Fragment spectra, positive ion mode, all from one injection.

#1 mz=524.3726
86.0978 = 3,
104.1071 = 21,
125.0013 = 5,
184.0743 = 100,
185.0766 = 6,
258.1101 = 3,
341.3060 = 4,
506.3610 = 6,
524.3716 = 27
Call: LPC 18:0, C26H54NO7P, [M+H]+; lysophosphatidylcholine by its class-specific fragments. Elutes at 459 s.
Peak assignments: 524.3716 = precursor; 506.3610 = C26H53NO6P+ (loss of H2O); 184.0743 = C5H15NO4P+; 125.0013 = C2H6O4P+; 104.1071 = C5H14NO+

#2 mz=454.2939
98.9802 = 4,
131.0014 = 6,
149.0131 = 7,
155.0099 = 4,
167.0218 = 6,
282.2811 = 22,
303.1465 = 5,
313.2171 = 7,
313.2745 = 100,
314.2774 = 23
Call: Fragments are those of a lysophosphatidylethanolamine. Mass fits LPE 16:0, C21H44NO7P, as [M+H]+. Branching and the place of the chain on the backbone are not determined. Elutes at 420 s.
Peak assignments: 313.2745 = C19H37O3+ (loss of C2H8NO4P); 313.2171 = C14H34O5P+ (loss of C7H11NO2); 282.2811 = C18H36NO+ (loss of C3H9O6P)

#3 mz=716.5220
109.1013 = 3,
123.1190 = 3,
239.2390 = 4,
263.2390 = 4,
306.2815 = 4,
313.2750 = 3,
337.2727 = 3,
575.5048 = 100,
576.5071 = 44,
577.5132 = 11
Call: PE 34:2, C39H74NO8P, [M+H]+; phosphatidylethanolamine by its class-specific fragments. Elutes at 557 s.
Peak assignments: 575.5048 = C37H67O4+ (loss of C2H8NO4P); 306.2815 = C20H36NO+; 239.2390 = C16H31O+

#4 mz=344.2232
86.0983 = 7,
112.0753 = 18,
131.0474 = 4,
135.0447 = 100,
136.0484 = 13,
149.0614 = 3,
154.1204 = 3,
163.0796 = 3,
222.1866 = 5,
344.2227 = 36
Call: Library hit: Piperolein B; C21H29NO3; [M+H]+; c1cc2c(cc1C=CCCCCCCC(=O)N1CCCCC1)OCO2. (Organoheterocyclic compounds / Benzodioxoles). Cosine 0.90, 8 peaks. Elutes at 443 s.
Peak assignments: 344.2227 = precursor; 222.1866 = C14H24NO+ (loss of C7H6O2); 135.0447 = C8H7O2+; 112.0753 = C6H10NO+

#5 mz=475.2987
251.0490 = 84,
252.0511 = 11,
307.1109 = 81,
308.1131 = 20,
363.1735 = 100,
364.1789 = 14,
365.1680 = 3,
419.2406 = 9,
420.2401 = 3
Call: C28H44O4P+; most likely C28H43O4P as [M+H]+. No structure assigned. Class: Organic phosphoric acids and derivatives. Confidence 0.90. Elutes at 497 s.
Peak assignments: 363.1735 = C20H28O4P+ (loss of C8H16); 307.1109 = C16H20O4P+ (loss of C12H24)
Ranked candidates for C28H43O4P [M+H]+: bis(2,4-ditert-butylphenyl) hydrogen phosphate, CC(C)(C)c1ccc(OP(=O)(O)Oc2ccc(C(C)(C)C)cc2C(C)(C)C)c(C(C)(C)C)c1 (0.30); bis(2,6-ditert-butylphenyl) hydrogen phosphate, CC(C)(C)c1cccc(C(C)(C)C)c1OP(=O)(O)Oc1c(C(C)(C)C)cccc1C(C)(C)C (0.07); CC(C)(C)CC(C)(C)c1ccc(OP(=O)(O)Oc2ccc(C(C)(C)CC(C)(C)C)cc2)cc1 (0.04); bis(3,5-ditert-butylphenyl) hydrogen phosphate, CC(C)(C)c1cc(OP(=O)(O)Oc2cc(C(C)(C)C)cc(C(C)(C)C)c2)cc(C(C)(C)C)c1 (0.03); not listed (0.56)

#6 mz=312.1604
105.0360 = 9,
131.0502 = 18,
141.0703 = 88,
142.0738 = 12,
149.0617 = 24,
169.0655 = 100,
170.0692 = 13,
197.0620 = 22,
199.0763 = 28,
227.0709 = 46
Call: Composition C19H22NO3+; not identified further. Confidence 1.00. Elutes at 392 s.
Peak assignments: 227.0709 = C14H11O3+ (loss of C5H11N); 199.0763 = C13H11O2+ (loss of C6H11NO); 169.0655 = C12H9O+ (loss of C7H13NO2); 141.0703 = C11H9+ (loss of C8H13NO3); 131.0502 = C9H7O+ (loss of C10H15NO2)

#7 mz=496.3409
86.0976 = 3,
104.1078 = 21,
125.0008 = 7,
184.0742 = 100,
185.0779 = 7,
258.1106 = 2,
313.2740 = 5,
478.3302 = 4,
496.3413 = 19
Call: [M+H]+ of LPC 16:0, C24H50NO7P (rule-based lipid annotation). Elutes at 421 s.
Peak assignments: 496.3413 = precursor; 313.2740 = C19H37O3+ (loss of C5H14NO4P); 184.0742 = C5H15NO4P+; 125.0008 = C2H6O4P+; 104.1078 = C5H14NO+

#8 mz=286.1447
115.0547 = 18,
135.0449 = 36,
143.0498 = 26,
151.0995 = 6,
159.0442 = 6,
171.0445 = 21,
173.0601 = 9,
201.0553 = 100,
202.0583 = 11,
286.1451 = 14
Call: Level 2: Piperine | C17H19NO3 | [M+H]+ | O=C(C=CC=Cc1ccc2c(c1)OCO2)N1CCCCC1. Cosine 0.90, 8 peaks. Elutes at 362 s.
Peak assignments: 286.1451 = precursor; 201.0553 = C12H9O3+ (loss of C5H11N); 173.0601 = C11H9O2+ (loss of C6H11NO); 171.0445 = C11H7O2+ (loss of C6H13NO); 159.0442 = C10H7O2+ (loss of C7H13NO); 143.0498 = C10H7O+ (loss of C7H13NO2); 135.0449 = C8H7O2+ (loss of C9H13NO); 115.0547 = C9H7+ (loss of C8H13NO3)

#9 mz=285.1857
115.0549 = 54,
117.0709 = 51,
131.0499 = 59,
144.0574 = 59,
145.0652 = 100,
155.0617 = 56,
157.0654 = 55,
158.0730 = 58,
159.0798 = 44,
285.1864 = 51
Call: Composition C19H25O2+; not identified further. Confidence 1.00. Elutes at 469 s.
Peak assignments: 285.1864 = precursor; 158.0730 = C11H10O+•; 157.0654 = C11H9O+ (loss of C8H16O); 145.0652 = C10H9O+ (loss of C9H16O); 144.0574 = C10H8O+•; 131.0499 = C9H7O+ (loss of C10H18O); 117.0709 = C9H9+ (loss of C10H16O2); 115.0549 = C9H7+ (loss of C10H18O2)

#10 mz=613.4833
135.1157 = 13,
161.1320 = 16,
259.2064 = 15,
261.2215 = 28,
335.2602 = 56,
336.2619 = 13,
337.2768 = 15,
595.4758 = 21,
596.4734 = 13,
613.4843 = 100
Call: C39H65O5+; most likely C39H64O5 as [M+H]+. No structure assigned. Class: Glycerolipids. Confidence 0.93. Elutes at 577 s.
Peak assignments: 613.4843 = precursor; 595.4758 = C39H63O4+ (loss of H2O); 337.2768 = C21H37O3+; 335.2602 = C21H35O3+; 261.2215 = C18H29O+; 259.2064 = C18H27O+

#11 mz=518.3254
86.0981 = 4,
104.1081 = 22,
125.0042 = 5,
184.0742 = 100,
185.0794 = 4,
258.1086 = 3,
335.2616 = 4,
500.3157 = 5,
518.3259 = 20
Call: [M+H]+ of LPC 18:3, C26H48NO7P (rule-based lipid annotation). Elutes at 391 s.
Peak assignments: 518.3259 = precursor; 500.3157 = C26H47NO6P+ (loss of H2O); 184.0742 = C5H15NO4P+; 104.1081 = C5H14NO+

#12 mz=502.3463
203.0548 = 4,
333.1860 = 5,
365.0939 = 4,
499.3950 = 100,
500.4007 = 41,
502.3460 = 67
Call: No annotation. Elutes at 576 s.

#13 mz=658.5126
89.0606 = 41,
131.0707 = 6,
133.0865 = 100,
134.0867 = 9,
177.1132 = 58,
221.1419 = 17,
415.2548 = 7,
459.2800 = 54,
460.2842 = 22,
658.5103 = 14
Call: C33H72NO11+; most likely C33H68O11 as [M+NH4]+. No structure assigned. Class: Organooxygen compounds. Confidence 0.92. Elutes at 485 s.
Peak assignments: 658.5103 = precursor; 459.2800 = C20H43O11+ (loss of C13H29N); 415.2548 = C18H39O10+; 221.1419 = C13H19NO2+•; 177.1132 = C8H17O4+; 133.0865 = C6H13O3+; 131.0707 = C6H11O3+; 89.0606 = C4H9O2+
Ranked candidates for C33H68O11 [M+NH4]+: CCCCCCCCCCCC(C)OCCOCCOCCOCCOCCOCCOCCOCCOCCOCCO (0.13); C13-Alcohol-10-ethoxylate, CCCCCCCCCCCCCOCCOCCOCCOCCOCCOCCOCCOCCOCCOCCO (0.11); not listed (0.76)

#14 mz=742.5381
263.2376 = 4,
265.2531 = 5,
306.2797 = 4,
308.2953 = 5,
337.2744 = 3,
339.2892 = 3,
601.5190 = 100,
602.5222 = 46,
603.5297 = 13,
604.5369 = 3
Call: [M+H]+ of PE 36:3, C41H76NO8P (rule-based lipid annotation). Elutes at 564 s.
Peak assignments: 601.5190 = C39H69O4+ (loss of C2H8NO4P); 308.2953 = C20H38NO+; 265.2531 = C18H33O+; 263.2376 = C18H31O+

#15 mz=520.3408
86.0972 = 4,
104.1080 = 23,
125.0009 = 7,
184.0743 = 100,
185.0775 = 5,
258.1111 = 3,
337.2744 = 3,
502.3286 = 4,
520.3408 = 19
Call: Lipid: LPC 18:2 (C26H50NO7P, [M+H]+). Elutes at 410 s.
Peak assignments: 520.3408 = precursor; 184.0743 = C5H15NO4P+; 125.0009 = C2H6O4P+; 104.1080 = C5H14NO+

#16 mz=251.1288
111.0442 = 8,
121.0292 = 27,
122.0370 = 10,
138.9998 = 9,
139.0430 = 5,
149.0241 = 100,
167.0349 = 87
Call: C14H19O4+; most likely C14H18O4 as [M+H]+. No structure assigned. Confidence 0.97. Elutes at 380 s.
Peak assignments: 167.0349 = C8H7O4+ (loss of C6H12); 149.0241 = C8H5O3+ (loss of C6H14O); 122.0370 = C7H6O2+•; 121.0292 = C7H5O2+ (loss of C7H14O2); 111.0442 = C6H7O2+ (loss of C8H12O2)

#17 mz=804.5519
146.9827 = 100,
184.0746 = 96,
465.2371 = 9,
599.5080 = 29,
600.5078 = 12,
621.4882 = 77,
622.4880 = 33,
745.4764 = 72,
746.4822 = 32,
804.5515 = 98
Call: Composition C44H80NNaO8P+; not identified further. Confidence 0.98. Elutes at 573 s.
Peak assignments: 804.5515 = precursor; 599.5080 = C39H67O4+; 146.9827 = C2H5NaO4P+

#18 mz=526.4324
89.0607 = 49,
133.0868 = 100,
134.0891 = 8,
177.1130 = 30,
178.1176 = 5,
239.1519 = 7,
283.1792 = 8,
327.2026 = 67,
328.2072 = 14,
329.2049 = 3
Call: C27H60NO8+; most likely C27H56O8 as [M+NH4]+. No structure assigned. Class: Organooxygen compounds. Confidence 0.97. Elutes at 488 s.
Peak assignments: 327.2026 = C14H31O8+ (loss of C13H29N)
Ranked candidates for C27H56O8 [M+NH4]+: CCCCCCCCCCCCCOCCOCCOCCOCCOCCOCCOCCO (0.19); CCCCCCCCCCCC(C)OCCOCCOCCOCCOCCOCCOCCO (in silico) (0.10); not listed (0.71)

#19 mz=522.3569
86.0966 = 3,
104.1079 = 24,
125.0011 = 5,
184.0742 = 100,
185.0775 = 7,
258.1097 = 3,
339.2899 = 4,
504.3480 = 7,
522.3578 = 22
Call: Lipid: LPC 18:1 (C26H52NO7P, [M+H]+). Elutes at 431 s.
Peak assignments: 522.3578 = precursor; 504.3480 = C26H51NO6P+ (loss of H2O); 339.2899 = C21H39O3+ (loss of C5H14NO4P); 184.0742 = C5H15NO4P+; 125.0011 = C2H6O4P+; 104.1079 = C5H14NO+

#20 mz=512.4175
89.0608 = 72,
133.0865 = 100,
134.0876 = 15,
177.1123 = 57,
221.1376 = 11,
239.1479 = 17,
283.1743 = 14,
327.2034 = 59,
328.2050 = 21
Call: C26H58NO8+; most likely C26H54O8 as [M+NH4]+. No structure assigned. Class: Organooxygen compounds. Confidence 0.93. Elutes at 466 s.
Peak assignments: 327.2034 = C14H31O8+ (loss of C12H27N); 177.1123 = C8H17O4+; 133.0865 = C6H13O3+; 89.0608 = C4H9O2+
Ranked candidates for C26H54O8 [M+NH4]+: Dodecylheptaglycol, CCCCCCCCCCCCOCCOCCOCCOCCOCCOCCOCCO (0.38); CCCCCCCCCCC(C)OCCOCCOCCOCCOCCOCCOCCO (in silico) (0.04); CCCCCCCC(CCCC)OCCOCCOCCOCCOCCOCCOCCO (0.04); not listed (0.54)

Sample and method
Source given for the study: food metagenome
Acquired on: maXis
Preparation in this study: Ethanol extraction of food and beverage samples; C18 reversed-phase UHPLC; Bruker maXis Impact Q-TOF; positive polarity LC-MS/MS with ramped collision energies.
Extract: ethanol
Material: food and beverage
Method: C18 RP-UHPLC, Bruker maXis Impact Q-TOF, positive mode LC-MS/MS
Title: Global Foodomics dataset 3500
